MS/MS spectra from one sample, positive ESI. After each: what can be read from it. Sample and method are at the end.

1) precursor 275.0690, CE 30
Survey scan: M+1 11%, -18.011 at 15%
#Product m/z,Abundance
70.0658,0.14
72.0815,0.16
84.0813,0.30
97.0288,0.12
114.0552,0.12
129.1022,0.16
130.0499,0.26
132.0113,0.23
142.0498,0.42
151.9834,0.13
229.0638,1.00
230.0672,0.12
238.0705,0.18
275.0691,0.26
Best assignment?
Best formula C10H14N2O5S as [M+H]+; not identified further. Elutes at 7.1 min.
Peaks:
- 70.0658 C4H8N+
- 72.0815 C4H10N+
- 84.0813 C5H10N+ (loss of C5H5NO5S)
- 97.0288 C5H5O2+ (loss of C5H10N2O3S)
- 114.0552 C5H8NO2+ (loss of C5H7NO3S)
- 129.1022 C6H13N2O+ (loss of C4H2O4S)
- 130.0499 C5H8NO3+ (loss of C5H7NO2S)
- 132.0113 C4H6NO2S+ (loss of C6H9NO3)
- 142.0498 C6H8NO3+ (loss of C4H7NO2S)
- 229.0638 C9H13N2O3S+ (loss of CH2O2)
- 275.0691 C10H15N2O5S+ precursor

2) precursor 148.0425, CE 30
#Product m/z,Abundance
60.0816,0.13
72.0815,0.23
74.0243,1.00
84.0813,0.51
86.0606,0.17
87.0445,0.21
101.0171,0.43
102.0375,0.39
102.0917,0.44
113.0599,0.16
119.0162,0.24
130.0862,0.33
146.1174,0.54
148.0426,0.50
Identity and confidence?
Ion C5H10NO2S+, likely [M+H]+ of C5H9NO2S; structure open. Elutes at 7.0 min.
Peaks:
- 60.0816 C3H10N+ (loss of C2O2S)
- 72.0815 C4H10N+ (loss of CO2S)
- 74.0243 C2H4NO2+ (loss of C3H6S)
- 84.0813 C5H10N+ (loss of O2S)
- 86.0606 C4H8NO+ (loss of CH2OS)
- 87.0445 C4H7O2+ (loss of CH3NS)
- 102.0375 C4H8NS+ (loss of CH2O2)
- 119.0162 C4H7O2S+ (loss of CH3N)
- 148.0426 C5H10NO2S+ precursor

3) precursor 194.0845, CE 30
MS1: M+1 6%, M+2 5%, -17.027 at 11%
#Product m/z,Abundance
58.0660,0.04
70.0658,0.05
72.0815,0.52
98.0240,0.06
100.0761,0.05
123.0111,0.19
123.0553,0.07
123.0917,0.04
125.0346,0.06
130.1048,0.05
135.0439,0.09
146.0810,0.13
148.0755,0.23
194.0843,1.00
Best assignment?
Ion formula C7H16NO3S+; adduct and structure open. This ion alone may not settle the call. Elutes at 7.2 min.
Peaks:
- 58.0660 C3H8N+ (loss of C4H8O3S)
- 70.0658 C4H8N+ (loss of C3H8O3S)
- 72.0815 C4H10N+ (loss of C3H6O3S)
- 98.0240 C4H4NO2+ (loss of C3H12OS)
- 100.0761 C5H10NO+ (loss of C2H6O2S)
- 123.0111 C3H7O3S+ (loss of C4H9N)
- 146.0810 C6H12NO3+ (loss of CH4S)
- 194.0843 C7H16NO3S+ precursor

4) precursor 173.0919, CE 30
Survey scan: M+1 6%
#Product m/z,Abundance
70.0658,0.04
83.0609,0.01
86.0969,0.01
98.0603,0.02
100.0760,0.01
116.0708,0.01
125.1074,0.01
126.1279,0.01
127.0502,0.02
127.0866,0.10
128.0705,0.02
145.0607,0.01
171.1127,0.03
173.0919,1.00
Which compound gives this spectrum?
Ion C7H13N2O3+, likely [M+H]+ of C7H12N2O3; structure open. Elutes at 7.3 min.
Peaks:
- 70.0658 C4H8N+ (loss of C3H5NO3)
- 83.0609 C4H7N2+ (loss of C3H6O3)
- 86.0969 C5H12N+ (loss of C2HNO3)
- 98.0603 C5H8NO+ (loss of C2H5NO2)
- 100.0760 C5H10NO+ (loss of C2H3NO2)
- 116.0708 C5H10NO2+ (loss of C2H3NO)
- 127.0502 C5H7N2O2+ (loss of C2H6O)
- 127.0866 C6H11N2O+ (loss of CH2O2)
- 128.0705 C6H10NO2+ (loss of CH3NO)
- 145.0607 C5H9N2O3+ (loss of C2H4)
- 173.0919 C7H13N2O3+ precursor

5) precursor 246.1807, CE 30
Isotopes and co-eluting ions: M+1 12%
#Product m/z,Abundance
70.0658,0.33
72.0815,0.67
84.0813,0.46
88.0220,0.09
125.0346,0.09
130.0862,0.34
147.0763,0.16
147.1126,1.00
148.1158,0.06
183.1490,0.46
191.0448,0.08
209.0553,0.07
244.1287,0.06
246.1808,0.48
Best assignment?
Ion C11H24N3O3+, likely [M+H]+ of C11H23N3O3; structure open. Elutes at 7.0 min.
Peaks:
- 70.0658 C4H8N+ (loss of C7H16N2O3)
- 72.0815 C4H10N+ (loss of C7H14N2O3)
- 84.0813 C5H10N+ (loss of C6H14N2O3)
- 125.0346 C5H5N2O2+ (loss of C6H19NO)
- 130.0862 C6H12NO2+ (loss of C5H12N2O)
- 147.0763 C5H11N2O3+ (loss of C6H13N)
- 147.1126 C6H15N2O2+ (loss of C5H9NO)
- 183.1490 C10H19N2O+ (loss of CH5NO2)
- 246.1808 C11H24N3O3+ precursor

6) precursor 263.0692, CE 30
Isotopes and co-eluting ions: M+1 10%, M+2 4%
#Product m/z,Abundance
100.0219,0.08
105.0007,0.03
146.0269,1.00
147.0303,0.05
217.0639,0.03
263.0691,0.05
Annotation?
Ion C9H15N2O5S+, likely [M+H]+ of C9H14N2O5S; structure open. Elutes at 7.4 min.
Peaks:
- 100.0219 C4H6NS+ (loss of C5H9NO5)
- 146.0269 C5H8NO2S+ (loss of C4H7NO3)
- 263.0691 C9H15N2O5S+ precursor
Ranked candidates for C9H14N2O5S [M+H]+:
- CC(NC(=O)C1(C)NC(C(=O)O)CS1)C(=O)O (in silico) (19%)
- something else (81%)

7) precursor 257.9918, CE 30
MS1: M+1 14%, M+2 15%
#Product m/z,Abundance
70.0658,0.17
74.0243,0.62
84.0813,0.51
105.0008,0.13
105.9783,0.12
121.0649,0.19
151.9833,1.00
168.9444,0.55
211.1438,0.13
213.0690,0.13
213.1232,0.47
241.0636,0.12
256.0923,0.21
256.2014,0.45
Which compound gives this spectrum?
Ion C6H12NO4S3+, likely [M+H]+ of C6H11NO4S3; structure open. Elutes at 7.4 min.
Peaks:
- 70.0658 C4H8N+ (loss of C2H4O4S3)
- 74.0243 C2H4NO2+ (loss of C4H8O2S3)
- 84.0813 C5H10N+ (loss of CH2O4S3)
- 105.0008 C3H5O2S+ (loss of C3H7NO2S2)
- 105.9783 C2H4NS2+ (loss of C4H8O4S)
- 151.9833 C3H6NO2S2+ (loss of C3H6O2S)
- 168.9444 C3H5O2S3+ (loss of C3H7NO2)
Ranked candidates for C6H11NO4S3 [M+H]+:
- NC(CSSSCCC(=O)O)C(=O)O (in silico) (13%)
- something else (87%)

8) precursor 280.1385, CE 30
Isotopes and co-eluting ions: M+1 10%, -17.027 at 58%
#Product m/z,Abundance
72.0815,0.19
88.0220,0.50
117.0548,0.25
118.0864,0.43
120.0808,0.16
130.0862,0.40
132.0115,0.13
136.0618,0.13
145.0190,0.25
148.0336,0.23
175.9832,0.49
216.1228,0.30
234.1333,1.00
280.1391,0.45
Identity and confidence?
Ion C11H22NO7+, likely [M+H]+ of C11H21NO7; structure open. Class: Carboxylic acids and derivatives. Elutes at 7.2 min.
Peaks:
- 72.0815 C4H10N+
- 117.0548 C5H9O3+ (loss of C6H13NO4)
- 118.0864 C5H12NO2+ (loss of C6H10O5)
- 120.0808 C8H10N+ (loss of C3H12O7)
- 130.0862 C6H12NO2+ (loss of C5H10O5)
- 216.1228 C10H18NO4+ (loss of CH2O2 + H2O)
- 234.1333 C10H20NO5+ (loss of CH2O2)
- 280.1391 C11H22NO7+ precursor

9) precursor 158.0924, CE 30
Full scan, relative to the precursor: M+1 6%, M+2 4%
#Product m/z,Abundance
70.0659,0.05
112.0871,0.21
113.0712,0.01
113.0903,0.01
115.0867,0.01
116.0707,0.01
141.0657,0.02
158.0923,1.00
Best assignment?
Ion formula C6H12N3O2+; adduct and structure open. Class: Carboxylic acids and derivatives. Elutes at 7.4 min.
Peaks:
- 70.0659 C4H8N+ (loss of C2H4N2O2)
- 112.0871 C5H10N3+ (loss of CH2O2)
- 115.0867 C5H11N2O+ (loss of HNCO)
- 141.0657 C6H9N2O2+ (loss of NH3)
- 158.0923 C6H12N3O2+ precursor

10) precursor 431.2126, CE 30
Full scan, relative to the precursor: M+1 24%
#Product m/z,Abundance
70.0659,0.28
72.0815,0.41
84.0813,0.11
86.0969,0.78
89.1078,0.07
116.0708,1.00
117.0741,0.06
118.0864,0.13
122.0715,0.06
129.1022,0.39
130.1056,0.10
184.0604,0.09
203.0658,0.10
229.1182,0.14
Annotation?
Ion C18H31N4O8+, likely [M+H]+ of C18H30N4O8; structure open. Elutes at 7.3 min.
Peaks:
- 70.0659 C4H8N+
- 72.0815 C4H10N+
- 84.0813 C5H10N+
- 86.0969 C5H12N+
- 89.1078 C4H13N2+
- 116.0708 C5H10NO2+
- 118.0864 C5H12NO2+
- 122.0715 C6H8N3+
- 129.1022 C6H13N2O+
- 184.0604 C8H10NO4+
- 203.0658 C7H11N2O5+
- 229.1182 C10H17N2O4+
Ranked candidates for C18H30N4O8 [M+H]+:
- CC(C)CC(NC(=O)C(CC(=O)O)NC(=O)C(N)CO)C(=O)N1CCCC1C(=O)O (in silico) (9%)
- CCC(C)C(NC(=O)C(CC(=O)O)NC(=O)C(N)CO)C(=O)N1CCCC1C(=O)O (in silico) (3%)
- something else (88%)

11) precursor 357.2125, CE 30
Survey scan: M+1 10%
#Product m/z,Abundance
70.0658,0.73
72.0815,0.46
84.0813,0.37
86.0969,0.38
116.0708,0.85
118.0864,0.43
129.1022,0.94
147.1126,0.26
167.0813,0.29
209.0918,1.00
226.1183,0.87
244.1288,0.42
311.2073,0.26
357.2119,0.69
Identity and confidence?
Ion C16H29N4O5+, likely [M+H]+ of C16H28N4O5; structure open. Elutes at 7.2 min.
Peaks:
- 70.0658 C4H8N+
- 72.0815 C4H10N+
- 84.0813 C5H10N+
- 86.0969 C5H12N+
- 116.0708 C5H10NO2+
- 118.0864 C5H12NO2+
- 129.1022 C6H13N2O+
- 147.1126 C6H15N2O2+
- 167.0813 C8H11N2O2+ (loss of C8H18N2O3)
- 209.0918 C10H13N2O3+ (loss of C6H16N2O2)
- 226.1183 C10H16N3O3+ (loss of C6H13NO2)
- 244.1288 C10H18N3O4+ (loss of C6H11NO)
- 311.2073 C15H27N4O3+ (loss of CH2O2)
- 357.2119 C16H29N4O5+ precursor

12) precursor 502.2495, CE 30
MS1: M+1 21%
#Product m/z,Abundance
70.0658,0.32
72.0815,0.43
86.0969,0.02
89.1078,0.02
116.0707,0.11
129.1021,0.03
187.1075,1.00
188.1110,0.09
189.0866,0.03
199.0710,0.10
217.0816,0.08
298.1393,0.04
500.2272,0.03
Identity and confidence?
Ion C21H36N5O9+, likely [M+H]+ of C21H35N5O9; structure open. Elutes at 7.2 min.
Peaks:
- 70.0658 C4H8N+
- 72.0815 C4H10N+
- 116.0707 C5H10NO2+
- 187.1075 C8H15N2O3+
- 199.0710 C8H11N2O4+
- 217.0816 C8H13N2O5+

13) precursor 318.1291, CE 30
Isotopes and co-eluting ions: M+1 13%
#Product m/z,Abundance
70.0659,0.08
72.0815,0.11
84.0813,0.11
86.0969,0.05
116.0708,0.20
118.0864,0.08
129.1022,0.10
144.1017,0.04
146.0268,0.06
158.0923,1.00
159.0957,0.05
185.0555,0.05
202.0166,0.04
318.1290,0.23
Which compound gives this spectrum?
Formula C12H19N3O7 ([M+H]+), rings plus double bonds: 5. No structure assigned. Elutes at 7.3 min.
Peaks:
- 70.0659 C4H8N+
- 72.0815 C4H10N+
- 84.0813 C5H10N+
- 86.0969 C5H12N+
- 116.0708 C5H10NO2+
- 118.0864 C5H12NO2+
- 129.1022 C6H13N2O+ (loss of C6H7NO6)
- 144.1017 C7H14NO2+ (loss of C5H6N2O5)
- 158.0923 C6H12N3O2+ (loss of C6H8O5)
- 185.0555 C7H9N2O4+ (loss of C5H11NO3)
- 318.1290 C12H20N3O7+ precursor

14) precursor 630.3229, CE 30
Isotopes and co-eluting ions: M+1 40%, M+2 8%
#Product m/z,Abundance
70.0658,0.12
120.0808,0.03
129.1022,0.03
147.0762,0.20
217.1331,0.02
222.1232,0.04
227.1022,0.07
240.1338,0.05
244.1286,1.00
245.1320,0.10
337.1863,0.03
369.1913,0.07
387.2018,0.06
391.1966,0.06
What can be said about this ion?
Ion C30H44N7O8+, likely [M+H]+ of C30H43N7O8; structure open. Elutes at 7.2 min.
Peaks:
- 70.0658 C4H8N+
- 147.0762 C5H11N2O3+
- 227.1022 C10H15N2O4+
- 240.1338 C11H18N3O3+
- 244.1286 C10H18N3O4+
Ranked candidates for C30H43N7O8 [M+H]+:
- NCCCCC(NC(=O)C1CCC(=O)N1)C(=O)NC(Cc1ccccc1)C(=O)N1CCCC1C(=O)NC(CCC(N)=O)C(=O)O (in silico) (23%)
- something else (77%)

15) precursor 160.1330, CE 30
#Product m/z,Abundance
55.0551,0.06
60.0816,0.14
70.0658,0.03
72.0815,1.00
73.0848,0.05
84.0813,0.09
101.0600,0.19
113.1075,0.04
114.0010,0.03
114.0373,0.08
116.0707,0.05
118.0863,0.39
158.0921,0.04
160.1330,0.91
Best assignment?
Ion formula C8H18NO2+; adduct and structure open. Elutes at 6.9 min.
Peaks:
- 55.0551 C4H7+ (loss of C4H11NO2)
- 60.0816 C3H10N+ (loss of C5H8O2)
- 72.0815 C4H10N+ (loss of C4H8O2)
- 84.0813 C5H10N+ (loss of C3H8O2)
- 101.0600 C5H9O2+ (loss of C3H9N)
- 116.0707 C5H10NO2+ (loss of C3H8)
- 118.0863 C5H12NO2+ (loss of C3H6)
- 160.1330 C8H18NO2+ precursor

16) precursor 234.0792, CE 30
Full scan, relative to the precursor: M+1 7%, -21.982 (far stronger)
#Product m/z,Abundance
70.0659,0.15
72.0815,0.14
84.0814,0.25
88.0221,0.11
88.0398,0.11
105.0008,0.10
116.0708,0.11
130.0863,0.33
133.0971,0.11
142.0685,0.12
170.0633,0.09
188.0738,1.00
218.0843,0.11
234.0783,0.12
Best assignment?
Ion C9H16NO4S+, likely [M+H]+ of C9H15NO4S; structure open. Elutes at 7.4 min.
Peaks:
- 70.0659 C4H8N+ (loss of C5H8O4S)
- 72.0815 C4H10N+ (loss of C5H6O4S)
- 84.0814 C5H10N+ (loss of C4H6O4S)
- 88.0221 C3H6NS+ (loss of C6H10O4)
- 88.0398 C3H6NO2+ (loss of C6H10O2S)
- 105.0008 C3H5O2S+ (loss of C6H11NO2)
- 116.0708 C5H10NO2+ (loss of C4H6O2S)
- 130.0863 C6H12NO2+ (loss of C3H4O2S)
- 142.0685 C7H12NS+ (loss of C2H4O4)
- 170.0633 C8H12NOS+ (loss of CH2O2 + H2O)
- 188.0738 C8H14NO2S+ (loss of CH2O2)
- 234.0783 C9H16NO4S+ precursor

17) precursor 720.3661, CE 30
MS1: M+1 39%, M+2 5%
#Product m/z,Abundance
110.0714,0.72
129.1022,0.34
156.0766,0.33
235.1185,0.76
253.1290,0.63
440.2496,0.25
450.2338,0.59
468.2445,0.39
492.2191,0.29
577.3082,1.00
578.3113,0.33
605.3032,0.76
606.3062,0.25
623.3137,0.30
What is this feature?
Ion C32H50N9O10+, likely [M+H]+ of C32H49N9O10; structure open. Elutes at 6.9 min.
Peaks:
- 110.0714 C5H8N3+
- 129.1022 C6H13N2O+
- 156.0766 C6H10N3O2+
- 492.2191 C21H30N7O7+
- 577.3082 C26H41N8O7+ (loss of C6H9NO3)
- 605.3032 C27H41N8O8+ (loss of C5H9NO2)
- 623.3137 C27H43N8O9+ (loss of C5H7NO)

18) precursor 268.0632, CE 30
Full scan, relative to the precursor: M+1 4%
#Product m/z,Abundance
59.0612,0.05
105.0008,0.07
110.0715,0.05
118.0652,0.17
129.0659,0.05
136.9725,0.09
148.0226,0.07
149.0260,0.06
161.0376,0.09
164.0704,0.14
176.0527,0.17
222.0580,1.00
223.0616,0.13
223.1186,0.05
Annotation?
Ion C12H14NO4S+, likely [M+H]+ of C12H13NO4S; structure open. Elutes at 7.3 min.
Peaks:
- 105.0008 C3H5O2S+ (loss of C9H9NO2)
- 118.0652 C8H8N+ (loss of C4H6O4S)
- 148.0226 C8H6NS+ (loss of C4H8O4)
- 164.0704 C9H10NO2+ (loss of C3H4O2S)
- 176.0527 C10H10NS+ (loss of C2H4O4)
- 222.0580 C11H12NO2S+ (loss of CH2O2)
Ranked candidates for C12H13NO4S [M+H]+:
- O=C(O)C1CSC(Cc2ccccc2)(C(=O)O)N1 (in silico) (17%)
- O=C(O)C1CSC(C(C(=O)O)c2ccccc2)N1 (3%)
- something else (80%)

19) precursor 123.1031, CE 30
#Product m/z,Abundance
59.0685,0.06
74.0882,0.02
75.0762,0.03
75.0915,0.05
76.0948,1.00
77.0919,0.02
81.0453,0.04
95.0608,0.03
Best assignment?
Unassigned. Elutes at 7.1 min.

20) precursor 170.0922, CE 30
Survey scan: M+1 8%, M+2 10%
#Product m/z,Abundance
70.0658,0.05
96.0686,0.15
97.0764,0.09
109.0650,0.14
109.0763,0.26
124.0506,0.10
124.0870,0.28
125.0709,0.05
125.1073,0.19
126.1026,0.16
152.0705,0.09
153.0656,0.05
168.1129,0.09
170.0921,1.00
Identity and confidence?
Ion C7H12N3O2+, likely [M+H]+ of C7H11N3O2; structure open. Elutes at 7.3 min.
Peaks:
- 70.0658 C4H8N+ (loss of C3H4N2O2)
- 97.0764 C5H9N2+ (loss of C2H3NO2)
- 109.0763 C6H9N2+ (loss of CH3NO2)
- 124.0506 C5H6N3O+ (loss of C2H6O)
- 124.0870 C6H10N3+ (loss of CH2O2)
- 125.0709 C6H9N2O+ (loss of CH3NO)
- 126.1026 C6H12N3+ (loss of CO2)
- 153.0656 C7H9N2O2+ (loss of NH3)
- 170.0921 C7H12N3O2+ precursor
Ranked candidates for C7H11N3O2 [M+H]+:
- 3-methylhistidine, Cn1cncc1CC(N)C(=O)O (15%)
- 1-Methyl-L-histidine, Cn1cnc(CC(N)C(=O)O)c1 (9%)
- something else (76%)

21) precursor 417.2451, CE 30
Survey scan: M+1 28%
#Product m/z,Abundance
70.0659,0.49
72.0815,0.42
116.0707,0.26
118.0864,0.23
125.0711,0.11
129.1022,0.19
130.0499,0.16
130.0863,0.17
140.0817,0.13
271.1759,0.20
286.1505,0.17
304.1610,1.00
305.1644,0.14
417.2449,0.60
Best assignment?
Ion C17H33N6O6+, likely [M+H]+ of C17H32N6O6; structure open. Elutes at 7.0 min.
Peaks:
- 70.0659 C4H8N+
- 72.0815 C4H10N+
- 116.0707 C5H10NO2+
- 118.0864 C5H12NO2+
- 125.0711 C6H9N2O+
- 129.1022 C6H13N2O+
- 130.0499 C5H8NO3+
- 130.0863 C6H12NO2+
- 140.0817 C6H10N3O+
- 271.1759 C12H23N4O3+ (loss of C5H10N2O3)
- 286.1505 C11H20N5O4+ (loss of C6H13NO2)
- 304.1610 C11H22N5O5+ (loss of C6H11NO)
- 417.2449 C17H33N6O6+ precursor

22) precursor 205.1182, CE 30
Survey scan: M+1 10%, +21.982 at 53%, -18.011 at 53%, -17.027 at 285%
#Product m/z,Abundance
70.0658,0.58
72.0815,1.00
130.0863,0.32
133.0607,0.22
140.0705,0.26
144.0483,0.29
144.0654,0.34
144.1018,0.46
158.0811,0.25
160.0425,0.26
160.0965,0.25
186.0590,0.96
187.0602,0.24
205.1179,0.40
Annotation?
Ion formula C8H17N2O4+; adduct and structure open. Elutes at 7.3 min.
Peaks:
- 70.0658 C4H8N+ (loss of C4H9NO4)
- 72.0815 C4H10N+ (loss of C4H7NO4)
- 130.0863 C6H12NO2+ (loss of C2H5NO2)
- 133.0607 C4H9N2O3+ (loss of C4H8O)
- 140.0705 C7H10NO2+ (loss of CH7NO2)
- 144.0654 C6H10NO3+ (loss of C2H7NO)
- 144.1018 C7H14NO2+ (loss of CH3NO2)
- 158.0811 C7H12NO3+ (loss of CH5NO)
- 160.0965 C7H14NO3+ (loss of CH3NO)
- 205.1179 C8H17N2O4+ precursor

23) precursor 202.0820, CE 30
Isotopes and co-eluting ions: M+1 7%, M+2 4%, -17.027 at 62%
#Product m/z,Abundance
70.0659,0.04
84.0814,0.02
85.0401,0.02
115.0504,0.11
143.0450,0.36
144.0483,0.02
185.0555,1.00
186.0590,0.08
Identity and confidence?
Ion formula C7H12N3O4+; adduct and structure open. Elutes at 7.3 min.
Peaks:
- 115.0504 C4H7N2O2+ (loss of C3H5NO2)
- 143.0450 C5H7N2O3+ (loss of C2H5NO)
- 185.0555 C7H9N2O4+ (loss of NH3)

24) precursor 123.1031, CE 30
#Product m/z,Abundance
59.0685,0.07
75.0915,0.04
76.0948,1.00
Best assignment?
Unknown. Elutes at 6.9 min.

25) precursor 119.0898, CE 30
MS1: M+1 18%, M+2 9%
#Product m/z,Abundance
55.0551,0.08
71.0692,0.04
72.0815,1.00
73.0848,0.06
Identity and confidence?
Unassigned. Elutes at 7.3 min.

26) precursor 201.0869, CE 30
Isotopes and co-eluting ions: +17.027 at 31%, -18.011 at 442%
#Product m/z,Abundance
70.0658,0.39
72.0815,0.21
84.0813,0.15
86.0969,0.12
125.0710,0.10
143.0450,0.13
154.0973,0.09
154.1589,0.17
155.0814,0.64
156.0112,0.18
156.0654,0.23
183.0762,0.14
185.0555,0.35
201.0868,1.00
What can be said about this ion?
Ion formula C8H13N2O4+; adduct and structure open. Class: Carboxylic acids and derivatives. Elutes at 7.5 min.
Peaks:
- 70.0658 C4H8N+ (loss of C4H5NO4)
- 72.0815 C4H10N+ (loss of C4H3NO4)
- 84.0813 C5H10N+ (loss of C3H3NO4)
- 86.0969 C5H12N+ (loss of C3HNO4)
- 125.0710 C6H9N2O+ (loss of C2H4O3)
- 143.0450 C5H7N2O3+ (loss of C3H6O)
- 155.0814 C7H11N2O2+ (loss of CH2O2)
- 156.0654 C7H10NO3+ (loss of CH3NO)
- 183.0762 C8H11N2O3+ (loss of H2O)
- 185.0555 C7H9N2O4+ (loss of CH4)
- 201.0868 C8H13N2O4+ precursor

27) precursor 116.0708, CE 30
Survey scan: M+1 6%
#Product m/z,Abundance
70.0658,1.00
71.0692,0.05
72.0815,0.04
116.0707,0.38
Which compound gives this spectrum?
Ion formula C5H10NO2+; adduct and structure open. May be an in-source fragment. Elutes at 7.1 min.
Peaks:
- 70.0658 C4H8N+ (loss of CH2O2)
- 116.0707 C5H10NO2+ precursor

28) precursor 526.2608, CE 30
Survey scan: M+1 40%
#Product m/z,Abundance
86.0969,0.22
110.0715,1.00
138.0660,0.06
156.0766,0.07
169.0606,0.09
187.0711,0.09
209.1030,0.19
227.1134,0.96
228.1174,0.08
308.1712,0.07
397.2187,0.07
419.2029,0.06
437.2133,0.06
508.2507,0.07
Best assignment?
Ion C22H36N7O8+, likely [M+H]+ of C22H35N7O8; structure open. Elutes at 7.5 min.
Peaks:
- 86.0969 C5H12N+
- 110.0715 C5H8N3+
- 138.0660 C6H8N3O+
- 156.0766 C6H10N3O2+
- 169.0606 C7H9N2O3+
- 187.0711 C7H11N2O4+
- 397.2187 C17H29N6O5+ (loss of C5H7NO3)
- 419.2029 C19H27N6O5+ (loss of C3H9NO3)
- 437.2133 C19H29N6O6+ (loss of C3H7NO2)
- 508.2507 C22H34N7O7+ (loss of H2O)
Ranked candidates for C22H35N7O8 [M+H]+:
- CCC(C)C(NC(=O)CNC(=O)C(N)CCC(=O)O)C(=O)NC(Cc1cnc[nH]1)C(=O)NC(C)C(=O)O (in silico) (14%)
- CC(C)CC(NC(=O)CNC(=O)C(N)CCC(=O)O)C(=O)NC(Cc1cnc[nH]1)C(=O)NC(C)C(=O)O (8%)
- something else (78%)

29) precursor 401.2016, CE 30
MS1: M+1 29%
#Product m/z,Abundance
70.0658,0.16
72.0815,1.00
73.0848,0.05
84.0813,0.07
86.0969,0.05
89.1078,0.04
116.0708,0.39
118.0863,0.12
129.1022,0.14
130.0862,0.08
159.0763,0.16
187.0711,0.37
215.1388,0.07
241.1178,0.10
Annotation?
Ion C17H29N4O7+, likely [M+H]+ of C17H28N4O7; structure open. Elutes at 6.9 min.
Peaks:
- 70.0658 C4H8N+
- 72.0815 C4H10N+
- 84.0813 C5H10N+
- 86.0969 C5H12N+
- 89.1078 C4H13N2+
- 116.0708 C5H10NO2+
- 118.0863 C5H12NO2+
- 129.1022 C6H13N2O+
- 130.0862 C6H12NO2+
- 159.0763 C6H11N2O3+
- 187.0711 C7H11N2O4+
- 215.1388 C10H19N2O3+ (loss of C7H10N2O4)
- 241.1178 C11H17N2O4+ (loss of C6H12N2O3)

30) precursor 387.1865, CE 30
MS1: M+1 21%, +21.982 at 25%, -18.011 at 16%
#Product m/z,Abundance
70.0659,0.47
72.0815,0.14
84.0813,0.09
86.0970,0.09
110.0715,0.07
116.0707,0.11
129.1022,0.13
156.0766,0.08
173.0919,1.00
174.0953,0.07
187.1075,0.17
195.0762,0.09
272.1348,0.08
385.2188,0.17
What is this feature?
Ion C16H27N4O7+, likely [M+H]+ of C16H26N4O7; structure open. Elutes at 7.5 min.
Peaks:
- 70.0659 C4H8N+
- 72.0815 C4H10N+
- 84.0813 C5H10N+
- 86.0970 C5H12N+
- 110.0715 C5H8N3+
- 116.0707 C5H10NO2+
- 129.1022 C6H13N2O+
- 156.0766 C6H10N3O2+
- 173.0919 C7H13N2O3+
- 187.1075 C8H15N2O3+
- 195.0762 C9H11N2O3+ (loss of C7H16N2O4)
Ranked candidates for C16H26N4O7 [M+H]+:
- CC(C)C(N)C(=O)NC(CC(=O)O)C(=O)NCC(=O)N1CCCC1C(=O)O (in silico) (12%)
- something else (88%)

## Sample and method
Sample origin: Mus musculus gut microbiota
Instrument: Thermo Q Exactive Orbitrap
Material: culture medium of fecal microbiota
Time: 24 h
Method: HILIC positive mode
Treatment: 13C-cellulose
Dose: 4 g/L
Sample: matrix: Media
Data set: Analysis of metabolites in gut microbioal culture media and microbial cells
